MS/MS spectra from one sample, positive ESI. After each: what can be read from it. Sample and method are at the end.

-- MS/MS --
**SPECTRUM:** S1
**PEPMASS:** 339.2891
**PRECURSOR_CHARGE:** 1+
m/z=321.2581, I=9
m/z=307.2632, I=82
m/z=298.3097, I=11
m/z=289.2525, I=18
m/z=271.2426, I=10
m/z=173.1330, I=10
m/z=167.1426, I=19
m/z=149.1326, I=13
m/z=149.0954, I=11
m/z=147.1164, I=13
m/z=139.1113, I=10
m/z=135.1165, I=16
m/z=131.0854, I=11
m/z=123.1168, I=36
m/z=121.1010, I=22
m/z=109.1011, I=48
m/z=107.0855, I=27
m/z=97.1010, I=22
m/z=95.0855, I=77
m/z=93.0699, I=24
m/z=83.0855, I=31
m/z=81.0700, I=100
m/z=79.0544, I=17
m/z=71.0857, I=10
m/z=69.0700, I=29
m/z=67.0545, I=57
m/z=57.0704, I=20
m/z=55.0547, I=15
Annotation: The ion is C21H39O3+. Class: Glycerolipids. Retention 8.7 min.
Peak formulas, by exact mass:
- 307.2632: C20H35O2+ loss of CH4O
- 289.2525: C20H33O+ loss of CH6O2
- 271.2426: C20H31+ loss of CH8O3
- 173.1330: C13H17+
- 167.1426: C11H19O+
- 149.1326: C11H17+
- 149.0954: C10H13O+
- 139.1113: C9H15O+
- 131.0854: C10H11+
- 123.1168: C9H15+
- 109.1011: C8H13+
- 107.0855: C8H11+
- 97.1010: C7H13+
- 95.0855: C7H11+
- 93.0699: C7H9+
- 83.0855: C6H11+
- 81.0700: C6H9+
- 79.0544: C6H7+
- 71.0857: C5H11+
- 69.0700: C5H9+
- 67.0545: C5H7+
- 57.0704: C4H9+
- 55.0547: C4H7+

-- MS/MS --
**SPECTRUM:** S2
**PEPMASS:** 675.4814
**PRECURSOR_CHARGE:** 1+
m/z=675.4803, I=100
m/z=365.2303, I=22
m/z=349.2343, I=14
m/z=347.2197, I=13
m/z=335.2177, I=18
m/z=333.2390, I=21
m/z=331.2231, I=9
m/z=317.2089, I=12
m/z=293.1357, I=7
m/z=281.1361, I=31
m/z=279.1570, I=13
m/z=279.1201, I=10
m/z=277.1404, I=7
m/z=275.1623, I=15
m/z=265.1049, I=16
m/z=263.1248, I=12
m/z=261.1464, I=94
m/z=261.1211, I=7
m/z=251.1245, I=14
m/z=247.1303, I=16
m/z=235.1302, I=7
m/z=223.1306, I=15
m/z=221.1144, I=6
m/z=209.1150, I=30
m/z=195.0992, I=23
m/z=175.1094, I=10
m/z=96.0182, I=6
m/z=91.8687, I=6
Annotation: Not annotated. Retention 8.5 min.

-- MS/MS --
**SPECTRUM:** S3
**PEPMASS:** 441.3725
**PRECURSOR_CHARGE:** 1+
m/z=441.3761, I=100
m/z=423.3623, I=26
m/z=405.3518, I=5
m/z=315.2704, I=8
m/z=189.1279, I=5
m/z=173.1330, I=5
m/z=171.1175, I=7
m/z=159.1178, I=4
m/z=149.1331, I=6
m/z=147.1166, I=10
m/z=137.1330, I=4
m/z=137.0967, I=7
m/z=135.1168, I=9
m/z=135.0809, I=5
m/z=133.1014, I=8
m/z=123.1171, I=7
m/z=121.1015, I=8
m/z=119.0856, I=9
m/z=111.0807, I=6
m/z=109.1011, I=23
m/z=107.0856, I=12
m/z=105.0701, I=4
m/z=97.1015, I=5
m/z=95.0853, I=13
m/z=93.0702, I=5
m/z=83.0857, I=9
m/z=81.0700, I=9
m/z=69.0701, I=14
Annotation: Unknown. Retention 8.9 min.

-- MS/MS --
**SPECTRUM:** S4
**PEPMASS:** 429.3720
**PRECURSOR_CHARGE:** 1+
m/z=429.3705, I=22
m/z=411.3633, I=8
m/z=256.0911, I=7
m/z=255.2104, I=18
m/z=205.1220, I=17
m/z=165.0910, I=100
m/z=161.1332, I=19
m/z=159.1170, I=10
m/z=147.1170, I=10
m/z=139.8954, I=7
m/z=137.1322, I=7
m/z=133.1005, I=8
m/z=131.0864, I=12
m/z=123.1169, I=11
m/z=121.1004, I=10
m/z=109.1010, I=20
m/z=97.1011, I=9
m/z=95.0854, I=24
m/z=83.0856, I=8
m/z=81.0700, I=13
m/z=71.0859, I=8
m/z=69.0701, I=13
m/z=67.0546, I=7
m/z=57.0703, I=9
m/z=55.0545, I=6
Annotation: The ion is C29H49O2+. Class: Prenol lipids. Retention 8.8 min.
Peak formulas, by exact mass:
- 429.3705: C29H49O2+ precursor
- 255.2104: C19H27+
- 205.1220: C13H17O2+
- 165.0910: C10H13O2+
- 161.1332: C12H17+
- 159.1170: C12H15+
- 137.1322: C10H17+
- 131.0864: C10H11+
- 123.1169: C9H15+
- 109.1010: C8H13+
- 97.1011: C7H13+
- 95.0854: C7H11+
- 83.0856: C6H11+
- 81.0700: C6H9+
- 71.0859: C5H11+
- 69.0701: C5H9+
- 67.0546: C5H7+
- 57.0703: C4H9+
- 55.0545: C4H7+

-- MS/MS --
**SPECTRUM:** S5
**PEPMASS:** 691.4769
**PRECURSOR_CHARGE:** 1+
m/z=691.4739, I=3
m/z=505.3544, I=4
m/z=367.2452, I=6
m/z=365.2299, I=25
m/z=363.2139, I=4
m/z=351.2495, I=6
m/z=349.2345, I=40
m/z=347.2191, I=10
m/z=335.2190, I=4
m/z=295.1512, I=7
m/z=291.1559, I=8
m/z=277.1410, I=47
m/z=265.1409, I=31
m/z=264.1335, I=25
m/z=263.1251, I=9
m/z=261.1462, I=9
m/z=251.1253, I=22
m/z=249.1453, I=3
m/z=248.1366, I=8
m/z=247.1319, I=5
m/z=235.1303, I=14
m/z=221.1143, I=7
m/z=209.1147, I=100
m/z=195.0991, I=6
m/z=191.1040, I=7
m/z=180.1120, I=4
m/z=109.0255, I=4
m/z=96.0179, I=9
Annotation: Not annotated. Retention 8.4 min.

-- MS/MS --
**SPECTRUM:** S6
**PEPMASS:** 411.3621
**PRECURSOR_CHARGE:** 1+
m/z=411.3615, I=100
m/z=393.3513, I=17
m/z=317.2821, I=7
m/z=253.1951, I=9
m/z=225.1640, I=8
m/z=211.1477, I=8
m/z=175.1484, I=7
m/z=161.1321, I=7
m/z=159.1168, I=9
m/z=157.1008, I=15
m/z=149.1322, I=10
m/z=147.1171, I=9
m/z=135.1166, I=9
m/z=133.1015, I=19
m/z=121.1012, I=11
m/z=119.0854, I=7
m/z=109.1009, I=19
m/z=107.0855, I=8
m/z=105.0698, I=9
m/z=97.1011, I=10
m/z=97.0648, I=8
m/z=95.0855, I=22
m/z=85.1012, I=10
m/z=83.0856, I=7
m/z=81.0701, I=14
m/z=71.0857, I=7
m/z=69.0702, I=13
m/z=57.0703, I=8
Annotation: The ion is C29H47O+. Class: Steroids and steroid derivatives. Retention 9.0 min.
Peak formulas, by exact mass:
- 411.3615: C29H47O+ precursor
- 393.3513: C29H45+ loss of H2O
- 253.1951: C19H25+
- 225.1640: C17H21+
- 211.1477: C16H19+
- 175.1484: C13H19+
- 161.1321: C12H17+
- 159.1168: C12H15+
- 157.1008: C12H13+
- 149.1322: C11H17+
- 119.0854: C9H11+
- 109.1009: C8H13+
- 107.0855: C8H11+
- 105.0698: C8H9+
- 97.1011: C7H13+
- 97.0648: C6H9O+
- 95.0855: C7H11+
- 85.1012: C6H13+
- 83.0856: C6H11+
- 81.0701: C6H9+
- 71.0857: C5H11+
- 69.0702: C5H9+
- 57.0703: C4H9+

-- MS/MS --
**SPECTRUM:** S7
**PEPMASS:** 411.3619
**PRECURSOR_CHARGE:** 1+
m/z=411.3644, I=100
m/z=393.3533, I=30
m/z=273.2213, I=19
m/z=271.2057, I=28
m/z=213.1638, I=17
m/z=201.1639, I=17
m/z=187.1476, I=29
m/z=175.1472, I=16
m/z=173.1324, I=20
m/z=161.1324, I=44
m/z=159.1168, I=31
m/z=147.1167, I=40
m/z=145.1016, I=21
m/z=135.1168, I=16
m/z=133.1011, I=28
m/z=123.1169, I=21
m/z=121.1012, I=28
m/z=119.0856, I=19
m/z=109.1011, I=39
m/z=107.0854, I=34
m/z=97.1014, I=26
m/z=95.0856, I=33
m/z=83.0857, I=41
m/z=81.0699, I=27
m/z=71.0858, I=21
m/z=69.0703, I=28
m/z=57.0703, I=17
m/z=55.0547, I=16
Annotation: Not annotated. Retention 8.5 min.

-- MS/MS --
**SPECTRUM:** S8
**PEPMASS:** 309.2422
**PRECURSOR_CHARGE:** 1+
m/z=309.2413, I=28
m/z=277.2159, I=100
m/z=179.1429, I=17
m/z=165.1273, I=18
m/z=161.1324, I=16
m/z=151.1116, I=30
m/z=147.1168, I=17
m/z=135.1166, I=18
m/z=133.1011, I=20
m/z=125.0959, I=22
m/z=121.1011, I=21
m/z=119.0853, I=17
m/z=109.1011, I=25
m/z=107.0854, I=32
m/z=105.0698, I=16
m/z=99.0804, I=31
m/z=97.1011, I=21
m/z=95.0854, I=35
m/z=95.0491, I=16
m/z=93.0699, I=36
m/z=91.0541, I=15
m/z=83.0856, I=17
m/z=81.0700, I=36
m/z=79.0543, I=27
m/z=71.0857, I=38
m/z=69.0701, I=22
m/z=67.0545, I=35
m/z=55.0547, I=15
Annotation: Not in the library, but it fragments like FA 18:3;O offset by +14.0157 = +CH2. Likely C19H32O3, observed as [M+H]+. Suggests one more CH2 (methylated form or homolog). Treat the relationship as a lead only. Retention 8.7 min.
Peak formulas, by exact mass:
- 309.2413: C19H33O3+ precursor
- 277.2159: C18H29O2+ loss of CH4O
- 179.1429: C12H19O+
- 165.1273: C11H17O+
- 161.1324: C12H17+
- 151.1116: C10H15O+
- 125.0959: C8H13O+
- 119.0853: C9H11+
- 109.1011: C8H13+
- 107.0854: C8H11+
- 105.0698: C8H9+
- 99.0804: C6H11O+
- 97.1011: C7H13+
- 95.0854: C7H11+
- 95.0491: C6H7O+
- 93.0699: C7H9+
- 91.0541: C7H7+
- 83.0856: C6H11+
- 81.0700: C6H9+
- 79.0543: C6H7+
- 71.0857: C5H11+
- 69.0701: C5H9+
- 67.0545: C5H7+
- 55.0547: C4H7+

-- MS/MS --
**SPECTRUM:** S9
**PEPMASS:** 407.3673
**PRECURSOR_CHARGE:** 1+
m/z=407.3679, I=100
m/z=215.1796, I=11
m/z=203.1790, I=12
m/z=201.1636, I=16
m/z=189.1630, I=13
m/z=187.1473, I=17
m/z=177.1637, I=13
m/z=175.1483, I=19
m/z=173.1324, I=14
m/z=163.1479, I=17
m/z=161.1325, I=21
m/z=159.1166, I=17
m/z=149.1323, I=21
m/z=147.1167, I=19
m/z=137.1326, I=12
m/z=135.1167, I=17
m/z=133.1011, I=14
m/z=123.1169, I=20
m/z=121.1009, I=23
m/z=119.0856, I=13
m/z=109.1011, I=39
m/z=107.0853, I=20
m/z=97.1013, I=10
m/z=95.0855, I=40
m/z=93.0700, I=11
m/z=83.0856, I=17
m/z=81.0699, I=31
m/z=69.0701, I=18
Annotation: The ion is C30H47+. Retention 8.6 min.
Peak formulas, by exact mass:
- 407.3679: C30H47+ precursor
- 215.1796: C16H23+
- 203.1790: C15H23+
- 201.1636: C15H21+
- 189.1630: C14H21+
- 187.1473: C14H19+
- 177.1637: C13H21+
- 175.1483: C13H19+
- 173.1324: C13H17+
- 163.1479: C12H19+
- 161.1325: C12H17+
- 159.1166: C12H15+
- 149.1323: C11H17+
- 137.1326: C10H17+
- 123.1169: C9H15+
- 119.0856: C9H11+
- 109.1011: C8H13+
- 107.0853: C8H11+
- 97.1013: C7H13+
- 95.0855: C7H11+
- 93.0700: C7H9+
- 83.0856: C6H11+
- 81.0699: C6H9+
- 69.0701: C5H9+

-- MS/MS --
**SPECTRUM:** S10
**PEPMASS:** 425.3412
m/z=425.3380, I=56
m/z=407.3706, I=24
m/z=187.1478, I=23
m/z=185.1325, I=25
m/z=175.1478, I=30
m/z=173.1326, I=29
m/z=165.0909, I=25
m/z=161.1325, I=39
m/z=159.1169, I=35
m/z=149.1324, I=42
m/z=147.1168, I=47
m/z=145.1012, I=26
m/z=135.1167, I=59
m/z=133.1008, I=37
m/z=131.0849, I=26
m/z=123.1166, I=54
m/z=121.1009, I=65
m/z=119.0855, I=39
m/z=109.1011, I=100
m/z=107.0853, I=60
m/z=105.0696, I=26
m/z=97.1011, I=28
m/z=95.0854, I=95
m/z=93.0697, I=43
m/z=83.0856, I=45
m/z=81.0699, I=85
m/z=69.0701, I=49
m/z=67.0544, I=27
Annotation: Unassigned. Retention 8.7 min.

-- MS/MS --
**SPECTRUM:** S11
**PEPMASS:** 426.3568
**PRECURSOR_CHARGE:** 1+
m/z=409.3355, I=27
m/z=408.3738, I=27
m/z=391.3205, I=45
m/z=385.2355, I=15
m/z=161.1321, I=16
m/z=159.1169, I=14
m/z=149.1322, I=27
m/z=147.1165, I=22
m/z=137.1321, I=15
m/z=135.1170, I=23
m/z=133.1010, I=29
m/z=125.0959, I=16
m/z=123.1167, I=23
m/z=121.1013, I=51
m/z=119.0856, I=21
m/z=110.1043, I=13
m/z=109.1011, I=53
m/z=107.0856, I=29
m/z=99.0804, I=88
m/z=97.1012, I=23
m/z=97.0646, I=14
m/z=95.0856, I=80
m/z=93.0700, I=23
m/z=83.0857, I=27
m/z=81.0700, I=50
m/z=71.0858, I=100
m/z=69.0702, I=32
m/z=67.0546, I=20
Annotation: Ion C25H48NO4+, likely [M+NH4]+ of C25H44O4; structure open. Retention 8.6 min.
Peak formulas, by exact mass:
- 391.3205: C25H43O3+ loss of H2O + NH3
- 161.1321: C12H17+
- 159.1169: C12H15+
- 149.1322: C11H17+
- 137.1321: C10H17+
- 125.0959: C8H13O+
- 123.1167: C9H15+
- 119.0856: C9H11+
- 109.1011: C8H13+
- 107.0856: C8H11+
- 99.0804: C6H11O+
- 97.1012: C7H13+
- 97.0646: C6H9O+
- 95.0856: C7H11+
- 93.0700: C7H9+
- 83.0857: C6H11+
- 81.0700: C6H9+
- 71.0858: C5H11+
- 69.0702: C5H9+
- 67.0546: C5H7+

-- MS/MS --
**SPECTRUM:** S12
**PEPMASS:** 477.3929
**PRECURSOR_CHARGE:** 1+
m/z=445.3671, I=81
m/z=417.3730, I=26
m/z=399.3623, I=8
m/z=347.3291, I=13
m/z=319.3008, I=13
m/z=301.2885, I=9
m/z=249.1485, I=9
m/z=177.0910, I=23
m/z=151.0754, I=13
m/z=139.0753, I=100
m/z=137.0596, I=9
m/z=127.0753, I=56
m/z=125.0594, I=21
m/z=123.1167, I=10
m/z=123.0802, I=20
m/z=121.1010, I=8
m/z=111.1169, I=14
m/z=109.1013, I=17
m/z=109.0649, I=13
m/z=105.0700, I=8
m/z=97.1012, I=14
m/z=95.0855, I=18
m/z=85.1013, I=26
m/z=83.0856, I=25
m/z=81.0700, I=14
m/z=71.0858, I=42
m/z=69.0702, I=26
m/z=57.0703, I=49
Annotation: The ion is C30H53O4+. Retention 9.0 min.
Peak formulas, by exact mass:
- 445.3671: C29H49O3+ loss of CH4O
- 417.3730: C28H49O2+ loss of C2H4O2
- 399.3623: C28H47O+ loss of C2H6O3
- 301.2885: C22H37+
- 249.1485: C15H21O3+
- 177.0910: C11H13O2+
- 151.0754: C9H11O2+
- 139.0753: C8H11O2+
- 137.0596: C8H9O2+
- 127.0753: C7H11O2+
- 125.0594: C7H9O2+
- 123.1167: C9H15+
- 123.0802: C8H11O+
- 111.1169: C8H15+
- 109.1013: C8H13+
- 109.0649: C7H9O+
- 105.0700: C8H9+
- 97.1012: C7H13+
- 95.0855: C7H11+
- 85.1013: C6H13+
- 83.0856: C6H11+
- 81.0700: C6H9+
- 71.0858: C5H11+
- 69.0702: C5H9+
- 57.0703: C4H9+

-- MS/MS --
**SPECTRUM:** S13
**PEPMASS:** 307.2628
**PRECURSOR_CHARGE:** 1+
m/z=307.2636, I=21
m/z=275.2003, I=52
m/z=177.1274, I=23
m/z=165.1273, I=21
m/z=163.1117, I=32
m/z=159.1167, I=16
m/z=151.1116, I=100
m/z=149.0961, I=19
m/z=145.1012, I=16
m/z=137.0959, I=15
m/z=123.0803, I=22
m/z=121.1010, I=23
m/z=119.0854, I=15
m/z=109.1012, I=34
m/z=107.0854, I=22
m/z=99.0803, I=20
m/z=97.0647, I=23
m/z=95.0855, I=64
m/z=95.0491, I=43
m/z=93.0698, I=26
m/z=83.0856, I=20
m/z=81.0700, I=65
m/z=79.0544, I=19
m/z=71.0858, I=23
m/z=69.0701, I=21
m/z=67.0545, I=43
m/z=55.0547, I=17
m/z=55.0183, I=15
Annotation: The ion is C20H35O2+. Retention 8.7 min.
Peak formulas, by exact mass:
- 307.2636: C20H35O2+ precursor
- 177.1274: C12H17O+
- 165.1273: C11H17O+
- 163.1117: C11H15O+
- 159.1167: C12H15+
- 151.1116: C10H15O+
- 149.0961: C10H13O+
- 145.1012: C11H13+
- 137.0959: C9H13O+
- 123.0803: C8H11O+
- 119.0854: C9H11+
- 109.1012: C8H13+
- 107.0854: C8H11+
- 99.0803: C6H11O+
- 97.0647: C6H9O+
- 95.0855: C7H11+
- 95.0491: C6H7O+
- 93.0698: C7H9+
- 83.0856: C6H11+
- 81.0700: C6H9+
- 79.0544: C6H7+
- 71.0858: C5H11+
- 69.0701: C5H9+
- 67.0545: C5H7+
- 55.0547: C4H7+
- 55.0183: C3H3O+

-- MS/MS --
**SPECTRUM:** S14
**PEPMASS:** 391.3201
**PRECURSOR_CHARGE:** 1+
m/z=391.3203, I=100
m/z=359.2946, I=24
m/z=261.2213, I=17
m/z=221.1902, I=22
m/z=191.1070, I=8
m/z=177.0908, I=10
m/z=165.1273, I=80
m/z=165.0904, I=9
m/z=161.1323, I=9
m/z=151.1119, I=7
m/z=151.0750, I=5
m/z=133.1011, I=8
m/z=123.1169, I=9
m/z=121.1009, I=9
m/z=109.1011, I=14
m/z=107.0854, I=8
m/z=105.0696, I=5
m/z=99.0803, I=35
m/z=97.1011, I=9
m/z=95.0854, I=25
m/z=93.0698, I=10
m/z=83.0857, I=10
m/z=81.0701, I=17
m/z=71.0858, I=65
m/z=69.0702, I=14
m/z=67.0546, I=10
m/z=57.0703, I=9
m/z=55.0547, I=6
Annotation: Tentative composition C25H43O3+. Retention 8.6 min.
Peak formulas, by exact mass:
- 391.3203: C25H43O3+ precursor
- 359.2946: C24H39O2+ loss of CH4O
- 261.2213: C18H29O+
- 221.1902: C15H25O+
- 191.1070: C12H15O2+
- 177.0908: C11H13O2+
- 165.1273: C11H17O+
- 165.0904: C10H13O2+
- 161.1323: C12H17+
- 151.1119: C10H15O+
- 151.0750: C9H11O2+
- 123.1169: C9H15+
- 109.1011: C8H13+
- 107.0854: C8H11+
- 105.0696: C8H9+
- 99.0803: C6H11O+
- 97.1011: C7H13+
- 95.0854: C7H11+
- 93.0698: C7H9+
- 83.0857: C6H11+
- 81.0701: C6H9+
- 71.0858: C5H11+
- 69.0702: C5H9+
- 67.0546: C5H7+
- 57.0703: C4H9+
- 55.0547: C4H7+

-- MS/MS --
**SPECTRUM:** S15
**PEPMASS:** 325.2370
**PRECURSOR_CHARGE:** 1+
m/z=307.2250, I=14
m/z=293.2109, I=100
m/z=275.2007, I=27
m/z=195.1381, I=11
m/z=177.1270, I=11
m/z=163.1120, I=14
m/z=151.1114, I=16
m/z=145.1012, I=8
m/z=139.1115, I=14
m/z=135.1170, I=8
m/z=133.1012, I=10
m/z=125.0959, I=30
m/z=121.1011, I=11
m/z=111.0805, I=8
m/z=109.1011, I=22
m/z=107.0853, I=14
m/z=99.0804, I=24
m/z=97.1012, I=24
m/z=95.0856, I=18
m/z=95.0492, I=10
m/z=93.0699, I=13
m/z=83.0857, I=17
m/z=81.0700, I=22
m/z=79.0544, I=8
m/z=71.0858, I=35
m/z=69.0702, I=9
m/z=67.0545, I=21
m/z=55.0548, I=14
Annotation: Ion C19H33O4+, likely [M+H]+ of C19H32O4; structure open. Class: Fatty Acyls. Retention 8.5 min.
Peak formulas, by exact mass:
- 293.2109: C18H29O3+ loss of CH4O
- 275.2007: C18H27O2+ loss of CH6O2
- 195.1381: C12H19O2+
- 177.1270: C12H17O+
- 163.1120: C11H15O+
- 151.1114: C10H15O+
- 145.1012: C11H13+
- 139.1115: C9H15O+
- 125.0959: C8H13O+
- 111.0805: C7H11O+
- 109.1011: C8H13+
- 107.0853: C8H11+
- 99.0804: C6H11O+
- 97.1012: C7H13+
- 95.0856: C7H11+
- 95.0492: C6H7O+
- 93.0699: C7H9+
- 83.0857: C6H11+
- 81.0700: C6H9+
- 79.0544: C6H7+
- 71.0858: C5H11+
- 69.0702: C5H9+
- 67.0545: C5H7+
- 55.0548: C4H7+

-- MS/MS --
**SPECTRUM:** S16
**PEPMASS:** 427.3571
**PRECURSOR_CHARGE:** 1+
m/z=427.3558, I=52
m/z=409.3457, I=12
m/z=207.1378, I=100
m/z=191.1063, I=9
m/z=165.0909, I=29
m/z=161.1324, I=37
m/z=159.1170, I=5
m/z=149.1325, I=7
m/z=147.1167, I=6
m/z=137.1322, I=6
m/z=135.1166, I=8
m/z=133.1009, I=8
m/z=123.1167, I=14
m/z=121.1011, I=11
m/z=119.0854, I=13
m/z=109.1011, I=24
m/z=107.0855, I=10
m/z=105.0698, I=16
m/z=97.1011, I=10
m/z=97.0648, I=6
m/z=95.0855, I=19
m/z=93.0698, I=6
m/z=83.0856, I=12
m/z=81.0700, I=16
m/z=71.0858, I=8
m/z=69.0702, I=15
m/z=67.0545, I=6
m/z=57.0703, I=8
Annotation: The ion is C29H47O2+. Retention 8.4 min.
Peak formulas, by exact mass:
- 427.3558: C29H47O2+ precursor
- 409.3457: C29H45O+ loss of H2O
- 207.1378: C13H19O2+
- 191.1063: C12H15O2+
- 165.0909: C10H13O2+
- 161.1324: C12H17+
- 159.1170: C12H15+
- 149.1325: C11H17+
- 137.1322: C10H17+
- 123.1167: C9H15+
- 119.0854: C9H11+
- 109.1011: C8H13+
- 107.0855: C8H11+
- 105.0698: C8H9+
- 97.1011: C7H13+
- 97.0648: C6H9O+
- 95.0855: C7H11+
- 93.0698: C7H9+
- 83.0856: C6H11+
- 81.0700: C6H9+
- 71.0858: C5H11+
- 69.0702: C5H9+
- 67.0545: C5H7+
- 57.0703: C4H9+

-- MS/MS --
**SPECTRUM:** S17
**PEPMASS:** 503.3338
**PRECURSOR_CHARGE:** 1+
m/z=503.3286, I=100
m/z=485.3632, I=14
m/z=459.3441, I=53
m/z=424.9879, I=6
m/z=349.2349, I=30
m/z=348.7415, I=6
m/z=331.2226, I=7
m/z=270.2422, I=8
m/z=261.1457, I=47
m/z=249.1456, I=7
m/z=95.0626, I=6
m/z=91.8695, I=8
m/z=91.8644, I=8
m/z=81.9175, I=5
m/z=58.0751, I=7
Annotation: Unknown. Retention 8.6 min.

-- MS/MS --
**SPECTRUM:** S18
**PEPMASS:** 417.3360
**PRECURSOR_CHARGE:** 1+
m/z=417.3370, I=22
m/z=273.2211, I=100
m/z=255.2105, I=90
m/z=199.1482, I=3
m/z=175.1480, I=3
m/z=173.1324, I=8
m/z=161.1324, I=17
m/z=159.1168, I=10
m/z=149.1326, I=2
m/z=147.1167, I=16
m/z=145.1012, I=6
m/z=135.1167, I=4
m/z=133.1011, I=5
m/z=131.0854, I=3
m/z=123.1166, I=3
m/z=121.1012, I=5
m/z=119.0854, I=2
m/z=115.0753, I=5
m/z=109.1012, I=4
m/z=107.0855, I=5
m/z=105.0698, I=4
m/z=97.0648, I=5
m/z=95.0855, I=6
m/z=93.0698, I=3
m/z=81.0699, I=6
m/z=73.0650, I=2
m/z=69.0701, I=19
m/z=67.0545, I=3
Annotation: Level 2: Tigogenin | C27H44O3 | [M+H]+ | C1CC2C(CCC3CC(O)CCC32C)C2CC3OC4(CCC(C)CO4)C(C)C3C12C. Class: Lipids and lipid-like molecules > Prenol lipids. Retention 8.5 min.
Peak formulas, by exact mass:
- 417.3370: C27H45O3+ precursor
- 273.2211: C19H29O+
- 255.2105: C19H27+
- 199.1482: C15H19+
- 173.1324: C13H17+
- 161.1324: C12H17+
- 159.1168: C12H15+
- 149.1326: C11H17+
- 145.1012: C11H13+
- 131.0854: C10H11+
- 123.1166: C9H15+
- 119.0854: C9H11+
- 109.1012: C8H13+
- 107.0855: C8H11+
- 105.0698: C8H9+
- 95.0855: C7H11+
- 93.0698: C7H9+
- 81.0699: C6H9+
- 69.0701: C5H9+
- 67.0545: C5H7+

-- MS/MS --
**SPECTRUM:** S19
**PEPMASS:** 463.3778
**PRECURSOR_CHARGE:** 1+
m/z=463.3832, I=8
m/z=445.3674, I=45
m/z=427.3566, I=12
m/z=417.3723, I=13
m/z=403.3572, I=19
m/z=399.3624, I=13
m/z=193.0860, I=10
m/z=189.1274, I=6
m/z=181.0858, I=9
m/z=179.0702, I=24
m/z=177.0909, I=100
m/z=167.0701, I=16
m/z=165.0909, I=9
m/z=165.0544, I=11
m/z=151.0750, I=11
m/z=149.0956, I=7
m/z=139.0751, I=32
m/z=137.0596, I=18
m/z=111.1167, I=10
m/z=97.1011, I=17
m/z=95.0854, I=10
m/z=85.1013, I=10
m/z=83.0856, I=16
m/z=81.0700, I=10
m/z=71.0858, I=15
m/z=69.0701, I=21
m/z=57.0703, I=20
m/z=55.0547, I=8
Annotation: The ion is C29H51O4+. Retention 8.6 min.
Peak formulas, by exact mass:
- 463.3832: C29H51O4+ precursor
- 445.3674: C29H49O3+ loss of H2O
- 427.3566: C29H47O2+ loss of 2 H2O
- 417.3723: C28H49O2+ loss of CH2O2
- 403.3572: C27H47O2+ loss of C2H4O2
- 399.3624: C28H47O+ loss of CH2O2 + H2O
- 193.0860: C11H13O3+
- 189.1274: C13H17O+
- 181.0858: C10H13O3+
- 179.0702: C10H11O3+
- 177.0909: C11H13O2+
- 167.0701: C9H11O3+
- 165.0909: C10H13O2+
- 165.0544: C9H9O3+
- 151.0750: C9H11O2+
- 149.0956: C10H13O+
- 139.0751: C8H11O2+
- 137.0596: C8H9O2+
- 111.1167: C8H15+
- 97.1011: C7H13+
- 95.0854: C7H11+
- 85.1013: C6H13+
- 83.0856: C6H11+
- 81.0700: C6H9+
- 71.0858: C5H11+
- 69.0701: C5H9+
- 57.0703: C4H9+
- 55.0547: C4H7+

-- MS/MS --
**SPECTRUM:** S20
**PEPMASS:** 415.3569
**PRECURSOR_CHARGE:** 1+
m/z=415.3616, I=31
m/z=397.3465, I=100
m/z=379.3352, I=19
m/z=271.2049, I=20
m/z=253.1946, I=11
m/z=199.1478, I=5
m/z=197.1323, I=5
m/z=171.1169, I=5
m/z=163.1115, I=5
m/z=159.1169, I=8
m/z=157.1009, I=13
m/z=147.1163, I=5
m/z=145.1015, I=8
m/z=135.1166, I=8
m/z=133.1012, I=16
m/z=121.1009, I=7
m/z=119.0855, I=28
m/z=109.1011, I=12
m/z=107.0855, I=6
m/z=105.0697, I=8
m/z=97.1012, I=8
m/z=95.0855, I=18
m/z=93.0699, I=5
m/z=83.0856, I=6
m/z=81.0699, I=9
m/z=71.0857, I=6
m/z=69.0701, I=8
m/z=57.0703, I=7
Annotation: Ion C28H47O2+, likely [M+H]+ of C28H46O2; structure open. Retention 8.7 min.
Peak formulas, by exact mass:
- 415.3616: C28H47O2+ precursor
- 397.3465: C28H45O+ loss of H2O
- 379.3352: C28H43+ loss of 2 H2O
- 271.2049: C19H27O+
- 199.1478: C15H19+
- 197.1323: C15H17+
- 171.1169: C13H15+
- 163.1115: C11H15O+
- 159.1169: C12H15+
- 157.1009: C12H13+
- 145.1015: C11H13+
- 119.0855: C9H11+
- 109.1011: C8H13+
- 107.0855: C8H11+
- 105.0697: C8H9+
- 97.1012: C7H13+
- 95.0855: C7H11+
- 93.0699: C7H9+
- 83.0856: C6H11+
- 81.0699: C6H9+
- 71.0857: C5H11+
- 69.0701: C5H9+
- 57.0703: C4H9+

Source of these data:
Source given for the study: environmental samples
Mass spectrometer: Q Exactive
Study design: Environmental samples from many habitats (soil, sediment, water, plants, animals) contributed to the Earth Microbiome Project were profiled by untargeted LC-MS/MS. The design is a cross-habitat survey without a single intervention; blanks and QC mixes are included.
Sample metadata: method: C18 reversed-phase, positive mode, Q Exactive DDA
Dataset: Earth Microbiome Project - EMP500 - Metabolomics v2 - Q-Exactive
